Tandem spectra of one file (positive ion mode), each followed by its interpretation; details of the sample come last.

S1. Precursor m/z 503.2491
strong (>30%): 133.1006 [C10H13+] 137.0962 [C9H13O+] 191.1420 [C13H19O+] 209.1532 [C13H21O2+]
medium (5-30%): 107.0849 [C8H11+] 109.0631 [C7H9O+] 121.1001 [C9H13+] 133.0643 [C9H9O+] 134.1029 135.0800 [C9H11O+] 137.0588 [C8H9O2+] 138.0992 149.1323 [C11H17+] 151.1107 [C10H15O+] 163.1469 [C12H19+] 165.1263 [C11H17O+] 173.1319 [C13H17+] 189.1272 [C13H17O+] 192.1451 207.1375 [C13H19O2+] 210.1555
weak (<5%): 163.0384 [C9H7O3+] 163.1114 [C11H15O+]
Annotation: Ion formula C24H39O11+; adduct and structure open. Likely class: Fatty Acyls. It comes off at 3.9 min.

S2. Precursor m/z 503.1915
strong (>30%): 137.0591 [C8H9O2+] 175.0743 [C11H11O2+]
medium (5-30%): 133.1001 [C10H13+] 137.0955 [C9H13O+] 138.0617 161.0594 [C10H9O2+] 163.0739 [C10H11O2+] 176.0785 187.0744 [C12H11O2+] 191.1424 [C13H19O+] 199.0744 [C13H11O2+] 219.0790 [C16H11O+] 231.0806 [C17H11O+] 247.0748 [C17H11O2+] 251.1058 [C17H15O2+] 252.1103 259.0739 [C18H11O2+] 260.0797 263.1052 [C18H15O2+] 279.1003 [C18H15O3+] 280.1058 291.1011 [C19H15O3+] 292.1073 [C19H16O3+•] 311.1274 [C19H19O4+] 312.1292 323.1275 [C20H19O4+]
weak (<5%): 131.0476 [C9H7O+] 248.0816
Annotation: Ion formula C26H31O10+; adduct and structure open. Likely class: 2-arylbenzofuran flavonoids. It comes off at 4.0 min.

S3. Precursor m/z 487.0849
strong (>30%): 324.0228 [C15H9NaO7+•] 325.0305 [C15H10NaO7+] 487.0846 [C21H20NaO12+ precursor]
medium (5-30%): 185.0412 [C6H10NaO5+] 303.0483 304.0604 326.0277 359.0094 377.0176 395.0273 485.2057
weak (<5%): 127.0389 [C6H7O3+] 191.1437 340.9951 396.0368
Annotation: [M+Na]+ of C21H20O12: Hyperoside, O=c1c(OC2OC(CO)C(O)C(O)C2O)c(-c2ccc(O)c(O)c2)oc2cc(O)cc(O)c12, or an isomer much like it. Likely class: Flavonoids. It comes off at 3.8 min.
Chance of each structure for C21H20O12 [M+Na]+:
Hyperoside, O=c1c(OC2OC(CO)C(O)C(O)C2O)c(-c2ccc(O)c(O)c2)oc2cc(O)cc(O)c12: 0.40
Spiraeoside, O=c1c(O)c(-c2ccc(OC3OC(CO)C(O)C(O)C3O)c(O)c2)oc2cc(O)cc(O)c12: 0.04
not listed: 0.56

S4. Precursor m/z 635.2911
strong (>30%): 133.1001 [C10H13+] 137.0961 [C9H13O+] 163.0374 [C9H7O3+] 191.1430 [C13H19O+] 209.1534 [C13H21O2+]
medium (5-30%): 115.0382 [C5H7O3+] 133.0493 [C5H9O4+] 134.1033 135.0786 138.0984 149.1322 [C11H17+] 163.1498 173.1298 192.1432 210.1556 387.1415
weak (<5%): 107.0877 207.1368 [C13H19O2+] 237.0028 255.0238 273.0229 [C10H9O9+] 411.0574 595.1899
Annotation: Likely formula C29H46O15 ([M+H]+, ion C29H47O15+). It comes off at 3.9 min.
Chance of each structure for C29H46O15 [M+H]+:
CC1=CC(=O)CC(C)(C)C1C=CC(C)OC1OC(COC2OCC(O)C(O)C2O)C(O)C(O)C1OC1OCC(O)(CO)C1O (in silico): 0.15
CC1=CC(=O)CC(C)(C)C1C=CC(C)OC1OC(COC2OCC(O)(CO)C2O)C(O)C(O)C1OC1OCC(O)(CO)C1O (in silico): 0.04
not listed: 0.81

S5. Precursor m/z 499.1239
strong (>30%): 163.0384 [C9H7O3+]
medium (5-30%): 135.0433 [C8H7O2+] 145.0276 [C9H5O2+] 164.0417 319.0811 [C16H15O7+]
Annotation: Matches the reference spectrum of Isochlorogenic acid A. Formula C25H24O12, ion [M+H-H2O]+, structure C1(OC(=O)C=Cc2ccc(O)c(O)c2)CC(O)(C(=O)O)CC(OC(=O)C=Cc2ccc(O)c(O)c2)C1O. Ambiguous: Cynarin (O=C(C=Cc1ccc(O)c(O)c1)OC1CC(OC(=O)C=Cc2ccc(O)c(O)c2)(C(=O)O)CC(O)C1O) fits too. Belongs to Organic oxygen compounds / Organooxygen compounds. It comes off at 4.0 min.

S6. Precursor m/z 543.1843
strong (>30%): 543.1840 [C26H32NaO11+ precursor]
medium (5-30%): 381.1307
weak (<5%): 137.0598 [C8H9O2+] 159.0414 [C8H8NaO2+] 163.0389 [C9H7O3+] 177.0562 229.1556 [C14H22NaO+] 230.1582 280.0742 289.0876 [C10H18NaO8+] 337.1010 [C18H18NaO5+] 381.0323 382.1347 415.1121 433.1101
Annotation: Likely formula C26H32O11 ([M+Na]+, ion C26H32NaO11+). It comes off at 4.1 min.

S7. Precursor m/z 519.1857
strong (>30%): 137.0598 [C8H9O2+] 163.0388 [C9H7O3+] 307.0957 [C19H15O4+] 339.1216 [C20H19O5+]
medium (5-30%): 135.0439 [C8H7O2+] 145.0260 164.0414 165.0560 175.0749 [C11H11O2+] 177.0566 191.0703 [C11H11O3+] 217.0855 [C13H13O3+] 249.0935 261.0940 [C11H17O7+] 275.0679 [C18H11O3+] 277.0877 278.0882 289.0865 308.1055 309.1019 310.1164 319.0808 [C16H15O7+] 321.1077 323.1331 [C13H23O9+] 327.1204 [C19H19O5+] 328.1263 340.1262 357.1332 [C20H21O6+]
Annotation: Ion formula C26H31O11+; adduct and structure open. It comes off at 4.3 min.
Chance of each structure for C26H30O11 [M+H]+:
COc1cc(C2Oc3c(OC)cc(C=CC=O)cc3C2COC2OC(CO)C(O)C(O)C2O)ccc1O: 0.10
simplexoside, COc1cc(C2OCC3C(c4ccc5c(c4)OCO5)OCC23)ccc1OC1OC(CO)C(O)C(O)C1O: 0.06
not listed: 0.84

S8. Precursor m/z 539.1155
strong (>30%): 163.0381 [C9H7O3+] 377.0848 539.1143 [C25H24NaO12+ precursor]
medium (5-30%): 135.0430 [C8H7O2+] 137.0582 [C8H9O2+] 145.0276 [C9H5O2+] 164.0425 175.0742 [C11H11O2+] 185.0208 [C9H6NaO3+] 215.0520 [C7H12NaO6+] 255.0162 273.0241 [C10H9O9+] 323.1295 359.0715 [C16H16NaO8+] 378.0874 379.0881 411.0559 [C17H15O12+] 521.1050 [C25H22NaO11+ (H2O lost)]
weak (<5%): 117.0329 [C8H5O+] 179.0303 [C7H8NaO4+] 197.0408 [C7H10NaO5+] 237.0082 [C3H9O12+] 311.1247
Annotation: [M+Na]+ of C25H24O12: Isochlorogenic acid A, O=C(C=Cc1ccc(O)c(O)c1)OC1CC(O)(C(=O)O)CC(OC(=O)C=Cc2ccc(O)c(O)c2)C1O, or an isomer much like it. It comes off at 4.0 min.
Chance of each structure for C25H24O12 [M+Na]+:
Isochlorogenic acid A, O=C(C=Cc1ccc(O)c(O)c1)OC1CC(O)(C(=O)O)CC(OC(=O)C=Cc2ccc(O)c(O)c2)C1O: 0.28
O=C(C=Cc1ccc(O)c(O)c1)OC1CC(OC(=O)C=Cc2ccc(O)c(O)c2)C(O)C(O)(C(=O)O)C1: 0.12
1,4-Dicaffeoylquinic acid, O=C(C=Cc1ccc(O)c(O)c1)OC1C(O)CC(OC(=O)C=Cc2ccc(O)c(O)c2)(C(=O)O)CC1O: 0.09
O=C(C=Cc1ccc(O)c(O)c1)OC1CCC(OC(=O)C=Cc2ccc(O)c(O)c2)(C(=O)O)C(O)C1O: 0.06
O=C(C=Cc1ccc(O)c(O)c1)OC1CC(O)(C(=O)O)CC(O)C1OC(=O)C=Cc1cccc(O)c1O: 0.05
not listed: 0.40

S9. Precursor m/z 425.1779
strong (>30%): 289.0523
medium (5-30%): 245.0608 [C8H14NaO7+] 290.0553 425.1772 [C19H30NaO9+ precursor]
weak (<5%): 185.0421 [C6H10NaO5+] 203.0517 [C6H12NaO6+] 271.0387 381.1927
Annotation: Likely formula C19H30O9 ([M+Na]+, ion C19H30NaO9+). It comes off at 4.8 min.
Chance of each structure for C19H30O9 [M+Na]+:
C=CC(C)(CCC=C(C)C)OC1OC(COC(=O)CC(=O)O)C(O)C(O)C1O: 0.23
CC(C)=CCCC(C)=CCOC1OC(COC(=O)CC(=O)O)C(O)C(O)C1O: 0.08
not listed: 0.69

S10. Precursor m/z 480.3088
strong (>30%): 337.2740 [C21H37O3+]
medium (5-30%): 148.9965 155.0106 [C3H8O5P+] 201.0532 [C12H9O3+] 338.2791
weak (<5%): 109.1029 123.1198 127.0152 [C2H8O4P+] 183.0380 263.2383
Annotation: Likely formula C23H43O7P ([M+NH4]+, ion C23H47NO7P+). It comes off at 7.5 min.
Chance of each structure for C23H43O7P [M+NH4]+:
CCCCCC=CCC=CCCCCCCCC(=O)OCC(O)COP(=O)(O)OCC: 0.45
CCCCCC=CCC=CCCCCCCCC(=O)OCC(O)COP(=O)(OC)OC (in silico): 0.06
not listed: 0.49

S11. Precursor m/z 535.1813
strong (>30%): 165.0179 [C8H5O4+] 317.0652 [C16H13O7+]
medium (5-30%): 139.0383 [C7H7O3+] 166.0207 179.0340 [C9H7O4+] 183.0279 [C8H7O5+] 195.0282 [C9H7O5+] 271.0600 [C15H11O5+] 299.0541 [C16H11O6+] 318.0685
weak (<5%): 163.0383 [C9H7O3+] 300.0566 373.1289 [C20H21O7+]
Annotation: Likely formula C26H30O12 ([M+H]+, ion C26H31O12+). Likely class: Flavonoids. It comes off at 4.5 min.

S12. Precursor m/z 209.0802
strong (>30%): 117.0328 [C8H5O+ (C3H8O3 lost)] 135.0431 [C8H7O2+ (piece *C=Cc1ccc(O)c(O)c1)] 145.0280 [C9H5O2+ (C2H8O2 lost)] 163.0385 [C9H7O3+ caffeoyl acylium]
medium (5-30%): 89.0380 [C7H5+] 107.0490 [C7H7O+] 136.0461 164.0421
weak (<5%): 146.0316
Annotation: Level 2: Ethyl caffeate | C11H12O4 | [M+H]+ | CCOC(=O)C=Cc1ccc(O)c(O)c1. Belongs to Phenylpropanoids and polyketides / Cinnamic acids and derivatives. It comes off at 4.6 min.

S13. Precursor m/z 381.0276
strong (>30%): 254.0566 [C15H10O4+•] 286.0462 [C15H10O6+•] 301.0698 [C16H13O6+ (SO3 lost)]
medium (5-30%): 255.0605 282.0513 [C16H10O5+•] 300.0614 [C16H12O6+•] 302.0726
weak (<5%): 271.0619 281.0425 [C16H9O5+ (H4O4S lost)] 283.0583 [C16H11O5+ (H2O4S lost)] 285.0374 [C15H9O6+ (CH4O3S lost)] 287.0508 299.0533 [C16H11O6+ (H2O3S lost)]
Annotation: Likely formula C16H12O9S ([M+H]+, ion C16H13O9S+). Likely class: Flavonoids. It comes off at 3.6 min.

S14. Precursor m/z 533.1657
strong (>30%): 315.0512 [C16H11O7+]
medium (5-30%): 163.0388 [C9H7O3+] 316.0546 317.0596 371.1091 [C20H19O7+] 372.1132
Annotation: Likely formula C26H28O12 ([M+H]+, ion C26H29O12+). Likely class: Flavonoids. It comes off at 5.0 min.

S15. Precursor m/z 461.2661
strong (>30%): 335.2580 [C21H35O3+]
medium (5-30%): 81.0702 [C6H9+] 93.0701 [C7H9+] 95.0848 [C7H11+] 98.9836 [H4O4P+] 107.0849 [C8H11+] 109.0999 [C8H13+] 121.1007 [C9H13+] 127.0145 [C2H8O4P+] 135.1155 [C10H15+] 149.1328 [C11H17+] 155.0102 [C3H8O5P+] 183.0405 [C5H12O5P+] 336.2608
weak (<5%): 133.1015 [C10H13+] 201.0518 [C5H14O6P+] 261.2211 [C18H29O+]
Annotation: Likely formula C23H41O7P ([M+H]+, ion C23H42O7P+). Likely class: Glycerophospholipids. It comes off at 7.0 min.
Chance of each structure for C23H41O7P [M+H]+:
CCC=CCC=CCC=CCCCCCCCC(=O)OCC(O)COP(=O)(O)OCC: 0.44
CCC=CCC=CCC=CCCCCCCCC(=O)OC(CO)COP(=O)(O)OCC (in silico): 0.04
not listed: 0.52

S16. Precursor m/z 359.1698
strong (>30%): 179.1066 [C11H15O2+] 197.1164 [C11H17O3+]
medium (5-30%): 107.0852 [C8H11+] 121.1000 [C9H13+] 133.1012 [C10H13+] 149.0971 151.1113 [C10H15O+] 161.0968 [C11H13O+] 167.1060 [C10H15O2+] 180.1108 198.1203
Annotation: Likely formula C17H26O8 ([M+H]+, ion C17H27O8+). It comes off at 3.5 min.

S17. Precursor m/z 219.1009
strong (>30%): 129.0686 [C10H9+ (C3H6O3 lost)] 141.0694 [C11H9+ (C2H6O3 lost)] 158.0719 [C11H10O+•] 174.0667 [C11H10O2+•]
medium (5-30%): 91.0544 [C7H7+] 103.0542 [C8H7+] 115.0547 [C9H7+] 116.0607 128.0613 [C10H8+•] 130.0750 131.0488 [C9H7O+ (C4H8O2 lost)] 131.0847 [C10H11+ (C3H4O3 lost)] 137.0592 [C8H9O2+ (C5H6O lost)] 144.0541 145.0639 [C10H9O+ (C3H6O2 lost)] 146.0697 155.0592 157.0640 [C11H9O+ (C2H6O2 lost)] 159.0426 [C10H7O2+ (C3H8O lost)] 159.0782 160.0497 169.0660 173.0592 [C11H9O2+ (C2H6O lost)] 175.0725 186.0664 [C12H10O2+•] 188.0819 189.0904 [C12H13O2+ (CH2O lost)] 201.0909 [C13H13O2+ (H2O lost)]
Annotation: Ion formula C13H15O3+; adduct and structure open. It comes off at 3.8 min.

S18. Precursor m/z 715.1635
strong (>30%): 521.1033 539.1188 [C27H23O12+] 715.1650 [C35H32NaO15+ precursor]
medium (5-30%): 145.0271 [C9H5O2+] 163.0362 [C7H8NaO3+] 177.0544 [C10H9O3+] 199.0399 341.0656 359.0741 377.0860 [C18H17O9+] 493.1105 494.1143 522.1108 523.1114 535.1198 540.1208 553.1313 554.1337
weak (<5%): 179.0298 [C7H8NaO4+] 203.0275 319.0843 [C9H19O12+] 378.0850 555.1423
Annotation: Likely formula C35H32O15 ([M+Na]+, ion C35H32NaO15+). Likely class: Organooxygen compounds. It comes off at 4.5 min.
Chance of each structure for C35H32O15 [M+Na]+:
COc1cc(C=CC(=O)OC2C(OC(=O)C=Cc3ccc(O)c(O)c3)CC(O)(C(=O)O)CC2OC(=O)C=Cc2ccc(O)c(O)c2)ccc1O: 0.10
COc1cc(C=CC(=O)OC2(C(=O)O)CC(O)C(OC(=O)C=Cc3ccc(O)c(O)c3)C(OC(=O)C=Cc3ccc(O)c(O)c3)C2)ccc1O (in silico): 0.08
COc1cc(C=CC(=O)OC2CC(O)(C(=O)O)CC(OC(=O)C=Cc3ccc(O)c(O)c3)C2OC(=O)C=Cc2ccc(O)c(O)c2)ccc1O (in silico): 0.04
not listed: 0.78

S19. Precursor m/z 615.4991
strong (>30%): 615.4990 [C39H67O5+ precursor]
medium (5-30%): 95.0862 [C7H11+] 109.1000 [C8H13+] 121.1008 [C9H13+] 133.1011 [C10H13+] 135.1166 [C10H15+] 147.1161 [C11H15+] 149.1327 [C11H17+] 161.1319 [C12H17+] 261.2208 [C18H29O+] 335.2593 [C21H35O3+] 337.2729 [C21H37O3+] 338.2762 339.2898 [C21H39O3+] 523.4512 [C36H59O2+ (C3H8O3 lost)] 541.4614 [C36H61O3+ (C3H6O2 lost)] 597.4877 [C39H65O4+ (H2O lost)] 598.4892
weak (<5%): 81.0697 [C6H9+] 107.0849 [C8H11+] 123.1176 [C9H15+] 145.0999 [C11H13+] 163.1464 [C12H19+] 175.1490 177.1632 [C13H21+] 243.2106 [C18H27+] 259.2046 [C18H27O+] 336.2602
Annotation: Ion formula C39H67O5+; adduct and structure open. Likely class: Glycerolipids. It comes off at 10.4 min.

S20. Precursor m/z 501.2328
strong (>30%): 133.0641 [C9H9O+] 133.1006 [C10H13+] 137.0960 [C9H13O+] 163.0386 163.1113 189.1271 [C13H17O+] 191.1426 [C13H19O+] 207.1376 [C13H19O2+]
medium (5-30%): 121.1004 [C9H13+] 134.0674 135.0799 [C9H11O+] 149.1314 [C11H17+] 173.1314 [C13H17+] 190.1286 192.1467 208.1403 209.1526 [C13H21O2+] 319.0815
weak (<5%): 107.0843 [C8H11+] 121.0640 [C8H9O+] 134.1044 138.0979 145.0482 164.0433 164.1157
Annotation: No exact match. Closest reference: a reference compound, CC1=C(C=CC(C)OC2OC(CO)C(O)C(O)C2OC2OCC(O)(CO)C2O)C(C)(C)CC(=O)C1 ([M+H]+ 503.2487), shifted by -2.0157 (-H2). 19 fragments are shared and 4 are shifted. Likely C24H36O11, observed as [M+H]+. The link is tentative. It comes off at 4.0 min.

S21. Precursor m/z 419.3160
strong (>30%): 177.0538 [C10H9O3+]
medium (5-30%): 117.0355 145.0276 [C9H5O2+] 149.0219 [C8H5O3+] 178.0594 194.0564 195.0642 [C10H11O4+]
weak (<5%): 153.0586
Annotation: Likely formula C26H42O4 ([M+H]+, ion C26H43O4+). Likely class: Cinnamic acids and derivatives. It comes off at 10.1 min.
Chance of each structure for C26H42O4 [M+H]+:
hexadecyl (E)-3-(4-hydroxy-3-methoxyphenyl)prop-2-enoate, CCCCCCCCCCCCCCCCOC(=O)C=Cc1ccc(O)c(OC)c1: 0.30
CCCCCCCCCCCCCC(C)COC(=O)C=Cc1ccc(O)c(OC)c1 (in silico): 0.05
not listed: 0.65

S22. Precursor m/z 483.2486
strong (>30%): 148.9967 [C2H7NaO4P+] 335.2573 [C21H35O3+] 483.2465 [C23H41NaO7P+ precursor]
medium (5-30%): 81.0708 [C6H9+] 93.0704 [C7H9+] 95.0853 [C7H11+] 109.1019 [C8H13+] 150.0017 336.2614 337.2609 375.2516
weak (<5%): 133.1011 [C10H13+] 223.0329 [C5H13NaO6P+] 357.2411 480.2208
Annotation: Likely formula C23H41O7P ([M+Na]+, ion C23H41NaO7P+). Likely class: Glycerophospholipids. It comes off at 7.0 min.
Chance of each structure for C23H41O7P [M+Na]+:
CCC=CCC=CCC=CCCCCCCCC(=O)OCC(O)COP(=O)(O)OCC: 0.43
CCC=CCC=CCC=CCCCCCCCC(=O)OC(CO)COP(=O)(O)OCC (in silico): 0.03
not listed: 0.54

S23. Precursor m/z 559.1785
strong (>30%): 559.1784 [C26H32NaO12+ precursor]
medium (5-30%): 163.0388 [C9H7O3+] 337.0945 359.0709 [C16H16NaO8+] 379.1358 397.1410
weak (<5%): 223.0885 513.1790
Annotation: Ion formula C26H32NaO12+; adduct and structure open. This ion alone may not settle the call. It comes off at 4.7 min.

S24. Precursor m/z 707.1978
strong (>30%): 177.0547 [C10H9O3+]
medium (5-30%): 145.0277 [C9H5O2+] 163.0389 [C9H7O3+] 178.0565
Annotation: Ion formula C36H35O15+; adduct and structure open. It comes off at 4.9 min.

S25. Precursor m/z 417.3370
strong (>30%): 147.0433 [C9H7O2+]
medium (5-30%): 119.0491 [C8H7O+] 148.0472 165.0546 [C9H9O3+]
Annotation: Likely formula C27H44O3 ([M+H]+, ion C27H45O3+). It comes off at 10.5 min.
Chance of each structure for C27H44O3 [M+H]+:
Octadecyl cis-p-coumarate, CCCCCCCCCCCCCCCCCCOC(=O)C=Cc1ccc(O)cc1: 0.40
3-(4-octadecoxyphenyl)prop-2-enoic acid, CCCCCCCCCCCCCCCCCCOc1ccc(C=CC(=O)O)cc1: 0.06
not listed: 0.54

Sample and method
Source given for the study: food metagenome
MS platform: maXis
Method: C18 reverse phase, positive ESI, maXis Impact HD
Material: food
Extract: ethanol-water
Study: GFOP - Food - Plate1-26;28
Tags: Food, Global FoodOmics, GFOP, Beverage
